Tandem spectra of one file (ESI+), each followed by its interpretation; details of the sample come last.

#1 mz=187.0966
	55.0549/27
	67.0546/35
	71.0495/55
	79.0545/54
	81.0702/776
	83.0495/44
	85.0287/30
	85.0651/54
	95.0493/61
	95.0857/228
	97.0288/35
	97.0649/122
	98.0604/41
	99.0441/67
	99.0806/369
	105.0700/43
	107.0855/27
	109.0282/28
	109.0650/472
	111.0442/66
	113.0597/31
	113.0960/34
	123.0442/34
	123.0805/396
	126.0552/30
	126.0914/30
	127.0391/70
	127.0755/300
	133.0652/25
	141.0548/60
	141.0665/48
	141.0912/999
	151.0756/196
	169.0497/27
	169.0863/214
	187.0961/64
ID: Level 3: related to the [M+H-H2O]+ ion of Sebacic acid, O=C(O)CCCCCCCCC(=O)O, with +O -CH2 (+1.9793 Da). That gives C9H15O4+. The link is tentative. Observed at 33 s.
Peak assignments: 187.0961: C9H15O4+ (precursor); 169.0863: C9H13O3+; 151.0756: C9H11O2+; 141.0912: C8H13O2+; 141.0548: C7H9O3+; 133.0652: C9H9O+; 123.0805: C8H11O+; 113.0960: C7H13O+; 109.0650: C7H9O+; 107.0855: C8H11+; 99.0806: C6H11O+; 99.0441: C5H7O2+; 97.0649: C6H9O+; 95.0857: C7H11+; 95.0493: C6H7O+; 85.0651: C5H9O+; 85.0287: C4H5O2+; 83.0495: C5H7O+; 81.0702: C6H9+; 79.0545: C6H7+; 71.0495: C4H7O+; 67.0546: C5H7+

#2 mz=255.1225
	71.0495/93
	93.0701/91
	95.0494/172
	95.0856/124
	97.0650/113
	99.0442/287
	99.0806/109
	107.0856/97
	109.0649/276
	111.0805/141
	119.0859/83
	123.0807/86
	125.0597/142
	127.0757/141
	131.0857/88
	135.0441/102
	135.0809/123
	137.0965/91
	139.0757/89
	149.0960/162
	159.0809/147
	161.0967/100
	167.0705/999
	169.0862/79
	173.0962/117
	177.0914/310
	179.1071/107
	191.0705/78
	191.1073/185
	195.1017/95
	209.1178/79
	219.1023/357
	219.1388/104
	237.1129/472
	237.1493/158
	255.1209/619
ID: Unassigned. Observed at 134 s.

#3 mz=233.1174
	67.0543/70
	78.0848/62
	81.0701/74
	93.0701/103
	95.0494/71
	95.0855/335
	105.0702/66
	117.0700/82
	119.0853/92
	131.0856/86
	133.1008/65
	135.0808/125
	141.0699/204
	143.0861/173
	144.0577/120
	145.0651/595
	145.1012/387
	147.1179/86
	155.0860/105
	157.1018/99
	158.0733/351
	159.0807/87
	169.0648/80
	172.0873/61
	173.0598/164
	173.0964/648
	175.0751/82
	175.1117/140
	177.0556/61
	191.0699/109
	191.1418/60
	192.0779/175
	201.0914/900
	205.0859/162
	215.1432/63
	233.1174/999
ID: The ion is C14H17O3+. Observed at 156 s.
Peak assignments: 233.1174: C14H17O3+ (precursor); 205.0859: C12H13O3+; 201.0914: C13H13O2+; 192.0779: C11H12O3+•; 191.0699: C11H11O3+; 177.0556: C10H9O3+; 175.1117: C12H15O+; 175.0751: C11H11O2+; 173.0964: C12H13O+; 173.0598: C11H9O2+; 169.0648: C12H9O+; 159.0807: C11H11O+; 158.0733: C11H10O+•; 157.1018: C12H13+; 155.0860: C12H11+; 147.1179: C11H15+; 145.1012: C11H13+; 145.0651: C10H9O+; 144.0577: C10H8O+•; 143.0861: C11H11+; 141.0699: C11H9+; 135.0808: C9H11O+; 133.1008: C10H13+; 131.0856: C10H11+; 119.0853: C9H11+; 117.0700: C9H9+; 105.0702: C8H9+; 95.0855: C7H11+; 95.0494: C6H7O+; 93.0701: C7H9+; 81.0701: C6H9+; 67.0543: C5H7+

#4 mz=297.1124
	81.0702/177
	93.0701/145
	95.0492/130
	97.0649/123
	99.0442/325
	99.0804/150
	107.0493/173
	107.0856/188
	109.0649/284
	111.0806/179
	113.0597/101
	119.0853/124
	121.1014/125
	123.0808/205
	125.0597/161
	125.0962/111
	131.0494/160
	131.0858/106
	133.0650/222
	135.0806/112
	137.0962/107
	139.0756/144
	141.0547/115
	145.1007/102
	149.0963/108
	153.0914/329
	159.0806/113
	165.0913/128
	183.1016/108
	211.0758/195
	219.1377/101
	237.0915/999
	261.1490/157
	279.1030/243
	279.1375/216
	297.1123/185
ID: The ion is C18H17O4+. May be an in-source fragment. Observed at 169 s.
Peak assignments: 297.1123: C18H17O4+ (precursor); 279.1030: C18H15O3+; 237.0915: C16H13O2+; 211.0758: C14H11O2+; 165.0913: C10H13O2+; 159.0806: C11H11O+; 149.0963: C10H13O+; 145.1007: C11H13+; 141.0547: C7H9O3+; 139.0756: C8H11O2+; 135.0806: C9H11O+; 133.0650: C9H9O+; 131.0858: C10H11+; 131.0494: C9H7O+; 125.0597: C7H9O2+; 123.0808: C8H11O+; 119.0853: C9H11+; 113.0597: C6H9O2+; 111.0806: C7H11O+; 109.0649: C7H9O+; 107.0856: C8H11+; 107.0493: C7H7O+; 99.0804: C6H11O+; 99.0442: C5H7O2+; 97.0649: C6H9O+; 95.0492: C6H7O+; 93.0701: C7H9+; 81.0702: C6H9+

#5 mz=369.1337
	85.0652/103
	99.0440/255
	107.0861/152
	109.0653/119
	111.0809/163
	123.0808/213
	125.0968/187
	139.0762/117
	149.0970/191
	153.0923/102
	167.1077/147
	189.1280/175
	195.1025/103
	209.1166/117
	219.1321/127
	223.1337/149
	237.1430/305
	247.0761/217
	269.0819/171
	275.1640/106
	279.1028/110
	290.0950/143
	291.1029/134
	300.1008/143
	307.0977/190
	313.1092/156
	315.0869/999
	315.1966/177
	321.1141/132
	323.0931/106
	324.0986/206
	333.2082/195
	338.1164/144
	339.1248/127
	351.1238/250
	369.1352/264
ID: The ion is C21H21O6+. Observed at 175 s.
Peak assignments: 369.1352: C21H21O6+ (precursor); 351.1238: C21H19O5+; 315.0869: C17H15O6+; 307.0977: C19H15O4+; 291.1029: C19H15O3+; 290.0950: C19H14O3+•; 279.1028: C18H15O3+; 269.0819: C16H13O4+; 247.0761: C17H11O2+; 195.1025: C11H15O3+; 189.1280: C13H17O+; 167.1077: C10H15O2+; 149.0970: C10H13O+; 139.0762: C8H11O2+; 125.0968: C8H13O+; 123.0808: C8H11O+; 111.0809: C7H11O+; 109.0653: C7H9O+; 107.0861: C8H11+; 99.0440: C5H7O2+; 85.0652: C5H9O+

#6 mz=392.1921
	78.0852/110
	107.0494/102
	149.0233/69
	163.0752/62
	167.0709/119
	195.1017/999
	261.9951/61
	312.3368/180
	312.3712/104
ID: Likely formula C17H26O9 ([M+NH4]+, ion C17H30NO9+). Observed at 134 s.
Peak assignments: 195.1017: C11H15O3+; 167.0709: C9H11O3+; 163.0752: C10H11O2+; 149.0233: C8H5O3+; 107.0494: C7H7O+

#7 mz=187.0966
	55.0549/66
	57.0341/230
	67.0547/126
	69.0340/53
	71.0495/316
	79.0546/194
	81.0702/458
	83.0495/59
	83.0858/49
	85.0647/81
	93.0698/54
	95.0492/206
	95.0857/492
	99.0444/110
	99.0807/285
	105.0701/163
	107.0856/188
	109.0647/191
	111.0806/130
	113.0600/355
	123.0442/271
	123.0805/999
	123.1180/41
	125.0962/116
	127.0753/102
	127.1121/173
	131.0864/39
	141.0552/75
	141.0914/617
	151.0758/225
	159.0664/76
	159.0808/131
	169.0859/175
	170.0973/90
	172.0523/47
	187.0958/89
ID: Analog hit: Hydroxyphenyllactic acid | O=C(O)C(O)Cc1ccc(O)cc1 | [M+H]+ | delta +4.0313 | +H4. Likely C9H14O4, observed as [M+H]+. The scaffold is a hypothesis. Observed at 143 s.
Peak assignments: 187.0958: C9H15O4+ (precursor); 169.0859: C9H13O3+; 151.0758: C9H11O2+; 141.0914: C8H13O2+; 127.0753: C7H11O2+; 123.0805: C8H11O+; 123.0442: C7H7O2+; 113.0600: C6H9O2+; 111.0806: C7H11O+; 109.0647: C7H9O+; 99.0807: C6H11O+; 95.0857: C7H11+; 95.0492: C6H7O+; 93.0698: C7H9+; 83.0858: C6H11+; 81.0702: C6H9+; 79.0546: C6H7+; 71.0495: C4H7O+; 67.0547: C5H7+

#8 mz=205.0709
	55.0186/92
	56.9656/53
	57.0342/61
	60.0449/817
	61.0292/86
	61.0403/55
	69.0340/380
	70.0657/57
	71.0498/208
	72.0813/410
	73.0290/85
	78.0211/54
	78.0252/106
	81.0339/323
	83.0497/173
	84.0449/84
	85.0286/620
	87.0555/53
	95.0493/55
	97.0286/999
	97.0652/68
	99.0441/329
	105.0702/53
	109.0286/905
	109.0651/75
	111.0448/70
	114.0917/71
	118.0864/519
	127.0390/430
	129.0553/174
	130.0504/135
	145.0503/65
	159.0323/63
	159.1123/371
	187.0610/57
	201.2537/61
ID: The ion is C8H13O6+. Observed at 21 s.
Peak assignments: 187.0610: C8H11O5+; 145.0503: C6H9O4+; 129.0553: C6H9O3+; 127.0390: C6H7O3+; 111.0448: C6H7O2+; 109.0651: C7H9O+; 109.0286: C6H5O2+; 99.0441: C5H7O2+; 97.0652: C6H9O+; 97.0286: C5H5O2+; 95.0493: C6H7O+; 85.0286: C4H5O2+; 83.0497: C5H7O+; 81.0339: C5H5O+; 73.0290: C3H5O2+; 71.0498: C4H7O+; 69.0340: C4H5O+; 61.0292: C2H5O2+; 57.0342: C3H5O+; 55.0186: C3H3O+

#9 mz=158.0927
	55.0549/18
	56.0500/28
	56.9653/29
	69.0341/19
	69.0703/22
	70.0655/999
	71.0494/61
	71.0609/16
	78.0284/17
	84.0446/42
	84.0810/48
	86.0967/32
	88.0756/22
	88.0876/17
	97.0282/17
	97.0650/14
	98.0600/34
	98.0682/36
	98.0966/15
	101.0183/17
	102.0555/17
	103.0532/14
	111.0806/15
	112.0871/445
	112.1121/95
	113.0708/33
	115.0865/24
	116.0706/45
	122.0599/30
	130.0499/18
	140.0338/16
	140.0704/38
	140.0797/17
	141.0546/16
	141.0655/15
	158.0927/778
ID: The ion is C6H12N3O2+. Class: Carboxylic acids and derivatives. Observed at 21 s.
Peak assignments: 158.0927: C6H12N3O2+ (precursor); 116.0706: C5H10NO2+; 112.0871: C5H10N3+; 84.0810: C5H10N+; 84.0446: C4H6NO+; 71.0494: C4H7O+; 70.0655: C4H8N+

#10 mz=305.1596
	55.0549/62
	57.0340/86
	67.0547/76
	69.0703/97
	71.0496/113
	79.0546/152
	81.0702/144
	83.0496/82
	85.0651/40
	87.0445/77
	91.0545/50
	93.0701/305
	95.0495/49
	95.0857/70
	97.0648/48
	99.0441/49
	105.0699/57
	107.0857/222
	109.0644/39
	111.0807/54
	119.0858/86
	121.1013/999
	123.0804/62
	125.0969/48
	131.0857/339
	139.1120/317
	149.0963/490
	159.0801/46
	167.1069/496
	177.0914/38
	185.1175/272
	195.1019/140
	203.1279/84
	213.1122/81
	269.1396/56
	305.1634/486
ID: Likely formula C14H24O7 ([M+H]+, ion C14H25O7+). Observed at 149 s.
Peak assignments: 305.1634: C14H25O7+ (precursor); 269.1396: C14H21O5+; 213.1122: C11H17O4+; 203.1279: C10H19O4+; 195.1019: C11H15O3+; 185.1175: C10H17O3+; 167.1069: C10H15O2+; 159.0801: C11H11O+; 149.0963: C10H13O+; 139.1120: C9H15O+; 131.0857: C10H11+; 125.0969: C8H13O+; 123.0804: C8H11O+; 121.1013: C9H13+; 119.0858: C9H11+; 111.0807: C7H11O+; 107.0857: C8H11+; 105.0699: C8H9+; 99.0441: C5H7O2+; 97.0648: C6H9O+; 95.0857: C7H11+; 95.0495: C6H7O+; 93.0701: C7H9+; 91.0545: C7H7+; 87.0445: C4H7O2+; 85.0651: C5H9O+; 83.0496: C5H7O+; 81.0702: C6H9+; 79.0546: C6H7+; 71.0496: C4H7O+; 69.0703: C5H9+; 67.0547: C5H7+; 57.0340: C3H5O+; 55.0549: C4H7+

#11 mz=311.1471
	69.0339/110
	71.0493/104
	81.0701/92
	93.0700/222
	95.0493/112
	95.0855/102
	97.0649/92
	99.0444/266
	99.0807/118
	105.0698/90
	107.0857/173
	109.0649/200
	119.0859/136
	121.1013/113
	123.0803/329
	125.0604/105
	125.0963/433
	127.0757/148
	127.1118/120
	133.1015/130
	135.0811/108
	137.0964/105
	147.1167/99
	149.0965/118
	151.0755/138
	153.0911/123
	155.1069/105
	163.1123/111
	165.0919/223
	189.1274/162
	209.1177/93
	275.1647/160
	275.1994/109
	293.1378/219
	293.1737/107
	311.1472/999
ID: Likely formula C14H24O6 ([M+Na]+, ion C14H24NaO6+). Observed at 152 s.
Peak assignments: 311.1472: C14H24NaO6+ (precursor); 209.1177: C12H17O3+; 189.1274: C13H17O+; 165.0919: C10H13O2+; 163.1123: C11H15O+; 155.1069: C9H15O2+; 153.0911: C9H13O2+; 151.0755: C9H11O2+; 149.0965: C10H13O+; 147.1167: C11H15+; 137.0964: C9H13O+; 135.0811: C9H11O+; 133.1015: C10H13+; 127.1118: C8H15O+; 127.0757: C7H11O2+; 125.0963: C8H13O+; 125.0604: C7H9O2+; 123.0803: C8H11O+; 121.1013: C9H13+; 119.0859: C9H11+; 109.0649: C7H9O+; 107.0857: C8H11+; 105.0698: C8H9+; 99.0807: C6H11O+; 99.0444: C5H7O2+; 97.0649: C6H9O+; 95.0855: C7H11+; 95.0493: C6H7O+; 93.0700: C7H9+; 81.0701: C6H9+; 71.0493: C4H7O+; 69.0339: C4H5O+

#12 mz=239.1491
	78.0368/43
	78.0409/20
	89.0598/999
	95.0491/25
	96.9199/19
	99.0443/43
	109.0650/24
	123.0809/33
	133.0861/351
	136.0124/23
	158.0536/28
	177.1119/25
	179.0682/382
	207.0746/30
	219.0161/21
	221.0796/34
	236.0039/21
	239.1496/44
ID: The ion is C10H23O6+. May be an in-source fragment. Observed at 33 s.
Peak assignments: 239.1496: C10H23O6+ (precursor); 133.0861: C6H13O3+; 99.0443: C5H7O2+; 89.0598: C4H9O2+

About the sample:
Sample origin: Homo sapiens
Acquired on: Q Exactive
This injection: material: skin swab
Study: Pharm vs Control Skin study
